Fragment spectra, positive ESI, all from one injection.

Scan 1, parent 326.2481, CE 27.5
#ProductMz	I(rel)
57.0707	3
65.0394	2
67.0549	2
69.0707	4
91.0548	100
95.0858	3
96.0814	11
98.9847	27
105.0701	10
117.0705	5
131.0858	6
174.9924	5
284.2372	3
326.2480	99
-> Ion formula C22H32NO+; adduct and structure open.
Peak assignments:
  m/z 69.0707 C5H9+
  m/z 91.0548 C7H7+
  m/z 96.0814 C6H10N+
  m/z 105.0701 C8H9+
  m/z 117.0705 C9H9+
  m/z 131.0858 C10H11+
  m/z 326.2480 C22H32NO+ precursor

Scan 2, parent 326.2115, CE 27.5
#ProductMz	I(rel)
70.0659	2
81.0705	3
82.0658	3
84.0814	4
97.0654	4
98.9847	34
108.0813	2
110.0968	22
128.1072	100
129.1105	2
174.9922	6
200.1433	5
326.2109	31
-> Ion formula C21H28NO2+; adduct and structure open.
Peak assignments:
  m/z 84.0814 C5H10N+
  m/z 110.0968 C7H12N+
  m/z 128.1072 C7H14NO+
  m/z 200.1433 C14H18N+
  m/z 326.2109 C21H28NO2+ precursor

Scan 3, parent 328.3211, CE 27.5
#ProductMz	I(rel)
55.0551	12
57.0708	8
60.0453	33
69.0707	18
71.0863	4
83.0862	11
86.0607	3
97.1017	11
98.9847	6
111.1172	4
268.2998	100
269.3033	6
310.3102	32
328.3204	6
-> Ion C20H42NO2+, likely [M+H]+ of C20H41NO2; structure open.
Peak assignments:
  m/z 55.0551 C4H7+
  m/z 57.0708 C4H9+
  m/z 60.0453 C2H6NO+
  m/z 69.0707 C5H9+
  m/z 71.0863 C5H11+
  m/z 83.0862 C6H11+
  m/z 97.1017 C7H13+
  m/z 268.2998 C18H38N+ (loss of C2H4O2)
  m/z 310.3102 C20H40NO+ (loss of H2O)
  m/z 328.3204 C20H42NO2+ precursor
Possible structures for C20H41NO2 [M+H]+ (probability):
  N-[(2S,3R)-3-hydroxyoctadecan-2-yl]acetamide, CCCCCCCCCCCCCCCC(O)C(C)NC(C)=O, p=49%
  not listed, p=51%

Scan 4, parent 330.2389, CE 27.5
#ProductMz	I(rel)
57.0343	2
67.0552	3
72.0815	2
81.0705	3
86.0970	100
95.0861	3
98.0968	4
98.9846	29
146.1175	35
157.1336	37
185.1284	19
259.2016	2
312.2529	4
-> Ion C16H32N3O4+, likely [M+H]+ of C16H31N3O4; structure open.
Peak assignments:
  m/z 86.0970 C5H12N+
  m/z 98.0968 C6H12N+
  m/z 146.1175 C7H16NO2+
  m/z 157.1336 C8H17N2O+
  m/z 185.1284 C9H17N2O2+

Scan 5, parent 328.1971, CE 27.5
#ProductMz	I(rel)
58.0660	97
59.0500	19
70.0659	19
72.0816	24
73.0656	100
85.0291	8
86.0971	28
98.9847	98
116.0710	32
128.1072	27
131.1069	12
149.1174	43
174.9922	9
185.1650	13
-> Ion formula C13H30NO8+; adduct and structure open.
Peak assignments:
  m/z 59.0500 C3H7O+
  m/z 73.0656 C4H9O+
  m/z 85.0291 C4H5O2+
  m/z 131.1069 C7H15O2+
  m/z 149.1174 C7H17O3+

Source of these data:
Source given for the study: Pinellia ternata
Instrument: Q Exactive
Dataset: Reference metabolome of Pinellia ternata, several tissues, redundant spectra removed
